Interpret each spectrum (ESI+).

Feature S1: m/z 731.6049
Trace (up to 4%): 71.073
Minor (4 to 15%): 59.049 [C3H7O+], 60.081 [C3H10N+], 98.984 [H4O4P+]
Major (15 to 50%): 86.096 [C5H12N+], 125.000 [C2H6O4P+]
Dominant (over 50%): 184.073 [C5H15NO4P+]
ID: [M+H]+ of SM 36:1;O2, C41H83N2O6P (rule-based lipid annotation). RT 207 s.

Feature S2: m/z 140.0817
Minor (4 to 15%): 56.050 [C3H6N+ (loss of C3H4N2O)], 57.045 [C2H5N2+ (loss of C4H5NO)], 70.065 [C4H8N+ (loss of C2H2N2O)]
Major (15 to 50%): 58.029 [C2H4NO+ (loss of C4H6N2)], 94.065, 99.055 [C4H7N2O+ (loss of C2H3N)], 112.039, 122.071 [C6H8N3+ (loss of H2O)]
Dominant (over 50%): 98.071 [C4H8N3+ (loss of C2H2O)], 140.082 [C6H10N3O+ precursor]
ID: Likely formula C6H9N3O ([M+H]+, ion C6H10N3O+). Likely class: Organonitrogen compounds. RT 214 s.
Ranked candidates for C6H9N3O [M+H]+: 0.06 N-(1-methylpyrazol-4-yl)acetamide, CC(=O)Nc1cnn(C)c1 | 0.06 N-(2-methyl-1H-imidazol-5-yl)acetamide, CC(=O)Nc1cnc(C)[nH]1 | 0.88 something else

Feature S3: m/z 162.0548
Trace (up to 4%): 56.050, 106.065 [C7H8N+ (loss of C2O2)], 107.049 [C7H7O+ (loss of C2HNO)], 116.071, 130.050
Minor (4 to 15%): 84.044, 116.049 [C8H6N+ (loss of CH2O2)], 134.060 [C8H8NO+ (loss of CO)], 144.044 [C9H6NO+ (loss of H2O)]
Dominant (over 50%): 162.055 [C9H8NO2+ precursor]
ID: Likely formula C9H7NO2 ([M+H]+, ion C9H8NO2+). RT 216 s.
Ranked candidates for C9H7NO2 [M+H]+: 0.10 2,8-Quinolinediol, O=c1ccc2cccc(O)c2[nH]1 | 0.10 Quinoline-4,8-diol, Oc1ccnc2c(O)cccc12 | 0.04 3-hydroxy-1H-quinolin-2-one, O=c1[nH]c2ccccc2cc1O | 0.04 4,6-Dihydroxyquinoline, O=c1cc[nH]c2ccc(O)cc12 | 0.03 1,5-isoquinolinediol, O=c1[nH]ccc2c(O)cccc12 | 0.69 something else

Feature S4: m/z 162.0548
Trace (up to 4%): 56.050, 106.065 [C7H8N+ (loss of C2O2)], 107.049 [C7H7O+ (loss of C2HNO)], 130.050
Minor (4 to 15%): 84.044, 116.049 [C8H6N+ (loss of CH2O2)], 116.071, 134.060 [C8H8NO+ (loss of CO)], 144.045 [C9H6NO+ (loss of H2O)]
Dominant (over 50%): 162.055 [C9H8NO2+ precursor]
ID: Likely formula C9H7NO2 ([M+H]+, ion C9H8NO2+). RT 205 s.
Ranked candidates for C9H7NO2 [M+H]+: 0.10 2,8-Quinolinediol, O=c1ccc2cccc(O)c2[nH]1 | 0.10 Quinoline-4,8-diol, Oc1ccnc2c(O)cccc12 | 0.04 3-hydroxy-1H-quinolin-2-one, O=c1[nH]c2ccccc2cc1O | 0.04 4,6-Dihydroxyquinoline, O=c1cc[nH]c2ccc(O)cc12 | 0.03 1,5-isoquinolinediol, O=c1[nH]ccc2c(O)cccc12 | 0.69 something else

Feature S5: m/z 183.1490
Minor (4 to 15%): 55.055 [C4H7+], 83.049 [C5H7O+], 123.044, 156.138 [C9H18NO+ (loss of HCN)], 165.055
Major (15 to 50%): 57.070 [C4H9+], 100.076 [C5H10NO+ (loss of C5H9N)], 113.964, 137.060
Dominant (over 50%): 72.081 [C4H10N+]
ID: Composition C10H19N2O+; not identified further. RT 211 s.

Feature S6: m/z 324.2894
Minor (4 to 15%): 55.055 [C4H7+], 69.070 [C5H9+], 79.054 [C6H7+], 93.070 [C7H9+], 95.085 [C7H11+], 133.101 [C10H13+]
Major (15 to 50%): 67.054 [C5H7+], 81.070 [C6H9+], 324.290 [C20H38NO2+ precursor]
Dominant (over 50%): 62.060 [C2H8NO+]
ID: [M+H]+ of NAE 18:2, C20H37NO2. RT 207 s.

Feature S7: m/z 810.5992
Minor (4 to 15%): 60.081 [C3H10N+], 71.073, 98.984 [H4O4P+]
Major (15 to 50%): 86.096 [C5H12N+], 125.000 [C2H6O4P+]
Dominant (over 50%): 184.073 [C5H15NO4P+]
ID: phosphatidylcholine; PC 38:4; C46H84NO8P; [M+H]+. RT 200 s.

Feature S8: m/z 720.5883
Trace (up to 4%): 71.073, 98.984
Minor (4 to 15%): 60.081 [C3H10N+]
Major (15 to 50%): 86.096 [C5H12N+], 125.000 [C2H6O4P+]
Dominant (over 50%): 184.073 [C5H15NO4P+]
ID: [M+H]+ of PC O-32:0, C40H82NO7P (rule-based lipid annotation). RT 196 s.

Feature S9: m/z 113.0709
Minor (4 to 15%): 54.034 [C3H4N+ (loss of C2H5NO)], 70.065 [C4H8N+ (loss of HNCO)], 95.024, 96.044 [C5H6NO+ (loss of NH3)], 96.081
Major (15 to 50%): 113.071 [C5H9N2O+ precursor]
Dominant (over 50%): 69.034 [C4H5O+ (loss of CH4N2)], 70.029 [C3H4NO+ (loss of C2H5N)], 83.060 [C4H7N2+ (loss of CH2O)], 96.008
ID: Likely formula C5H8N2O ([M+H]+, ion C5H9N2O+). RT 220 s.
Ranked candidates for C5H8N2O [M+H]+: 0.15 2H-pyrimidin-1-ylmethanol, OCN1C=CC=NC1 | 0.03 1H-pyrazin-4-ylmethanol, OCN1C=CNC=C1 | 0.82 something else

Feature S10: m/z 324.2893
Minor (4 to 15%): 55.055 [C4H7+], 60.045 [C2H6NO+], 69.070 [C5H9+], 93.070 [C7H9+], 95.086 [C7H11+], 109.101 [C8H13+]
Major (15 to 50%): 67.054 [C5H7+], 81.070 [C6H9+], 324.290 [C20H38NO2+ precursor]
Dominant (over 50%): 62.060 [C2H8NO+]
ID: [M+H]+ of NAE 18:2, C20H37NO2. RT 196 s.

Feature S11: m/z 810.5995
Minor (4 to 15%): 60.081 [C3H10N+], 71.073, 98.984 [H4O4P+]
Major (15 to 50%): 86.096 [C5H12N+], 125.000 [C2H6O4P+]
Dominant (over 50%): 184.073 [C5H15NO4P+]
ID: [M+H]+ of PC 38:4, C46H84NO8P (rule-based lipid annotation). Only the total of carbons and double bonds is known. RT 210 s.

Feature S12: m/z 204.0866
Minor (4 to 15%): 168.066 [C8H10NO3+ (loss of 2 H2O)], 186.076 [C8H12NO4+ (loss of H2O)], 204.089 [C8H14NO5+ precursor]
Major (15 to 50%): 60.045 [C2H6NO+], 96.044 [C5H6NO+], 98.060 [C5H8NO+], 144.066 [C6H10NO3+ (loss of C2H4O2)]
Dominant (over 50%): 84.044 [C4H6NO+], 126.055 [C6H8NO2+ (loss of C2H6O3)], 138.055 [C7H8NO2+ (loss of CH6O3)]
ID: N-acetylglucosamine, C8H15NO6, [M+H-H2O]+, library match (level 2). SMILES CC(O)=NC1C(O)OC(CO)C(O)C1O Ambiguous: N-Acetyl-D-Mannosamine (CC(=O)NC(C=O)C(O)C(O)C(O)CO) fits too. Class: Organooxygen compounds. RT 217 s.

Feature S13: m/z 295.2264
Major (15 to 50%): 55.055 [C4H7+], 69.070 [C5H9+], 71.086 [C5H11+], 79.054 [C6H7+], 93.070 [C7H9+], 95.086 [C7H11+], 295.227 [C18H31O3+ precursor]
Dominant (over 50%): 67.054 [C5H7+], 81.070 [C6H9+], 277.216 [C18H29O2+ (loss of H2O)]
ID: Composition C18H31O3+; not identified further. RT 205 s.

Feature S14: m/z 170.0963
Trace (up to 4%): 65.039 [C5H5+], 84.044, 98.071, 110.060, 124.076, 152.071, 153.070 [C12H9+ (loss of NH3)]
Major (15 to 50%): 92.049 [C6H6N+ (loss of C6H6)], 93.057 [C6H7N+•]
Dominant (over 50%): 170.096 [C12H12N+ precursor]
ID: Composition C12H12N+; not identified further. Likely class: Benzene and substituted derivatives. RT 215 s.

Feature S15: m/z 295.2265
Major (15 to 50%): 55.055 [C4H7+], 67.054 [C5H7+], 79.054 [C6H7+], 93.070 [C7H9+], 95.086 [C7H11+], 107.086 [C8H11+], 151.112 [C10H15O+], 295.227 [C18H31O3+ precursor]
Dominant (over 50%): 81.070 [C6H9+], 277.216 [C18H29O2+ (loss of H2O)]
ID: Composition C18H31O3+; not identified further. RT 217 s.

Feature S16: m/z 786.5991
Minor (4 to 15%): 60.081 [C3H10N+], 71.073, 98.984 [H4O4P+]
Major (15 to 50%): 86.096 [C5H12N+], 125.000 [C2H6O4P+]
Dominant (over 50%): 184.073 [C5H15NO4P+]
ID: Lipid: PC 36:2 (C44H84NO8P, [M+H]+). RT 205 s.

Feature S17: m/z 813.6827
Trace (up to 4%): 59.049
Minor (4 to 15%): 60.081 [C3H10N+], 71.073, 98.984 [H4O4P+], 185.077
Major (15 to 50%): 86.096 [C5H12N+], 125.000 [C2H6O4P+]
Dominant (over 50%): 184.073 [C5H15NO4P+]
ID: Level 3: SM 42:2;O2 | C47H93N2O6P | [M+H]+. RT 206 s.

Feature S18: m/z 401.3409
Minor (4 to 15%): 79.054 [C6H7+], 95.085 [C7H11+], 109.101 [C8H13+], 123.080 [C8H11O+]
Major (15 to 50%): 69.070 [C5H9+], 81.070 [C6H9+], 383.330 [C27H43O+ (loss of H2O)]
Dominant (over 50%): 97.065 [C6H9O+], 109.065 [C7H9O+], 401.341 [C27H45O2+ precursor]
ID: Composition C27H45O2+; not identified further. Likely class: Steroids and steroid derivatives. RT 196 s.

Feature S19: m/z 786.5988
Minor (4 to 15%): 60.081 [C3H10N+], 71.073, 98.984 [H4O4P+]
Major (15 to 50%): 86.096 [C5H12N+], 125.000 [C2H6O4P+]
Dominant (over 50%): 184.073 [C5H15NO4P+]
ID: Level 3: PC 36:2 | C44H84NO8P | [M+H]+. RT 216 s.

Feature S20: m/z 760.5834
Trace (up to 4%): 71.073
Minor (4 to 15%): 60.081 [C3H10N+], 98.984 [H4O4P+]
Major (15 to 50%): 86.096 [C5H12N+], 125.000 [C2H6O4P+]
Dominant (over 50%): 184.073 [C5H15NO4P+]
ID: Fragments are those of a phosphatidylcholine. Mass fits PC 34:1, C42H82NO8P, as [M+H]+. RT 209 s.

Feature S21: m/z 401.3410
Minor (4 to 15%): 107.086 [C8H11+], 109.101 [C8H13+], 123.080 [C8H11O+]
Major (15 to 50%): 69.070 [C5H9+], 81.070 [C6H9+], 95.086 [C7H11+], 383.331 [C27H43O+ (loss of H2O)]
Dominant (over 50%): 97.065 [C6H9O+], 109.065 [C7H9O+], 401.341 [C27H45O2+ precursor]
ID: Likely formula C27H44O2 ([M+H]+, ion C27H45O2+). Likely class: Steroids and steroid derivatives. RT 207 s.
Ranked candidates for C27H44O2 [M+H]+: 0.32 CC(C)CC(O)CC(C)C1CCC2C3CCC4=CC(=O)CCC4(C)C3CCC12C | 0.08 3-oxocholest-4-en-26-ol, CC(CO)CCCC(C)C1CCC2C3CCC4=CC(=O)CCC4(C)C3CCC12C | 0.06 25-Hydroxycholest-4-en-3-one, CC(CCCC(C)(C)O)C1CCC2C3CCC4=CC(=O)CCC4(C)C3CCC12C | 0.05 CC(C)CCC(O)C(C)C1CCC2C3CCC4=CC(=O)CCC4(C)C3CCC12C | 0.03 CC(C)C(O)CCC(C)C1CCC2C3CCC4=CC(=O)CCC4(C)C3CCC12C (in silico) | 0.46 something else

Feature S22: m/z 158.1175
Minor (4 to 15%): 84.081 [C5H10N+ (loss of C3H6O2)], 98.060 [C5H8NO+ (loss of C3H8O)]
Major (15 to 50%): 56.050 [C3H6N+], 69.070 [C5H9+ (loss of C3H7NO2)], 70.065 [C4H8N+ (loss of C4H8O2)], 86.096 [C5H12N+ (loss of C3H4O2)], 102.055 [C4H8NO2+ (loss of C4H8)], 112.076 [C6H10NO+ (loss of C2H6O)], 158.118 [C8H16NO2+ precursor]
Dominant (over 50%): 112.112 [C7H14N+ (loss of CH2O2)]
ID: Likely formula C8H15NO2 ([M+H]+, ion C8H16NO2+). RT 200 s.
Ranked candidates for C8H15NO2 [M+H]+: 0.13 2-(ethenylamino)-4-methylpentanoic acid, C=CNC(CC(C)C)C(=O)O | 0.04 2-methyl-4-(2-methylpropyl)-1,3-oxazolidin-5-one, CC(C)CC1NC(C)OC1=O | 0.83 something else

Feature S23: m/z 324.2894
Minor (4 to 15%): 55.055 [C4H7+], 69.070 [C5H9+], 81.070 [C6H9+], 83.086 [C6H11+], 93.070 [C7H9+], 95.086 [C7H11+], 109.101 [C8H13+]
Major (15 to 50%): 67.054 [C5H7+], 324.291 [C20H38NO2+ precursor]
Dominant (over 50%): 62.060 [C2H8NO+]
ID: [M+H]+ of NAE 18:2, C20H37NO2. RT 219 s.

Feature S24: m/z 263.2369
Major (15 to 50%): 79.054 [C6H7+], 91.054 [C7H7+], 93.070 [C7H9+], 109.101 [C8H13+], 120.081, 245.226 [C18H29+ (loss of H2O)]
Dominant (over 50%): 67.054 [C5H7+], 81.070 [C6H9+], 95.086 [C7H11+], 263.237 [C18H31O+ precursor]
ID: Precursor ion composition C18H31O+; no structure assigned. RT 208 s.

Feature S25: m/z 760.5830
Trace (up to 4%): 71.073, 98.984
Minor (4 to 15%): 60.081 [C3H10N+]
Major (15 to 50%): 86.096 [C5H12N+], 125.000 [C2H6O4P+]
Dominant (over 50%): 184.073 [C5H15NO4P+]
ID: [M+H]+ of PC 34:1, C42H82NO8P (rule-based lipid annotation). RT 199 s.

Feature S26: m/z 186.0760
Major (15 to 50%): 84.081 [C5H10N+], 96.045 [C5H6NO+ (loss of C3H6O3)], 98.060 [C5H8NO+ (loss of C3H4O3)], 138.055 [C7H8NO2+ (loss of CH4O2)], 140.071 [C7H10NO2+ (loss of CH2O2)], 144.065 [C6H10NO3+ (loss of C2H2O)], 186.076 [C8H12NO4+ precursor]
Dominant (over 50%): 84.044 [C4H6NO+], 126.055 [C6H8NO2+ (loss of C2H4O2)], 140.144
ID: Composition C8H12NO4+; not identified further. RT 217 s.
Ranked candidates: 0.08 CC(=O)NC1C2OCC(O2)C(O)C1O as [M+H-H2O]+ | 0.03 N-Acetyl-D-Mannosamine, CC(=O)NC(C=O)C(O)C(O)C(O)CO as [M+H-2H2O]+ | 0.89 something else

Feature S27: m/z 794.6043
Minor (4 to 15%): 60.081 [C3H10N+], 71.073, 98.984 [H4O4P+]
Major (15 to 50%): 86.096 [C5H12N+], 125.000 [C2H6O4P+]
Dominant (over 50%): 184.073 [C5H15NO4P+]
ID: ether phosphatidylcholine; PC O-38:5; C46H84NO7P; [M+H]+. RT 193 s.

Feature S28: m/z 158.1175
Minor (4 to 15%): 84.081 [C5H10N+ (loss of C3H6O2)], 130.123 [C7H16NO+ (loss of CO)]
Major (15 to 50%): 56.050 [C3H6N+], 69.070 [C5H9+ (loss of C3H7NO2)], 70.065 [C4H8N+ (loss of C4H8O2)], 86.096 [C5H12N+ (loss of C3H4O2)], 102.055 [C4H8NO2+ (loss of C4H8)], 112.076 [C6H10NO+ (loss of C2H6O)], 158.118 [C8H16NO2+ precursor]
Dominant (over 50%): 112.112 [C7H14N+ (loss of CH2O2)]
ID: Likely formula C8H15NO2 ([M+H]+, ion C8H16NO2+). Likely class: Carboxylic acids and derivatives. RT 221 s.
Ranked candidates for C8H15NO2 [M+H]+: 0.13 2-(ethenylamino)-4-methylpentanoic acid, C=CNC(CC(C)C)C(=O)O | 0.04 2-methyl-4-(2-methylpropyl)-1,3-oxazolidin-5-one, CC(C)CC1NC(C)OC1=O | 0.83 something else

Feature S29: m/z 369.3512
Major (15 to 50%): 67.054 [C5H7+], 81.070 [C6H9+], 93.070 [C7H9+], 95.086 [C7H11+], 107.086 [C8H11+], 109.101 [C8H13+], 135.117 [C10H15+], 147.117 [C11H15+], 161.132 [C12H17+]
Dominant (over 50%): 369.351 [C27H45+ precursor]
ID: Composition C27H45+; not identified further. Likely class: Steroids and steroid derivatives. RT 211 s.

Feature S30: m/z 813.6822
Trace (up to 4%): 59.049
Minor (4 to 15%): 60.081 [C3H10N+], 71.073, 98.984 [H4O4P+], 185.077
Major (15 to 50%): 86.096 [C5H12N+], 125.000 [C2H6O4P+]
Dominant (over 50%): 184.073 [C5H15NO4P+]
ID: sphingomyelin; SM 42:2;O2; C47H93N2O6P; [M+H]+. RT 216 s.

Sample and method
Sample origin: Mus musculus
Instrument: Q Exactive
Method: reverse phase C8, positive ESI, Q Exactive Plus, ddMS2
Treatment: uninfected control
Time: 12 days post infection
Material: colon contents
Title: Mice GIMap Large-Intestine Positive
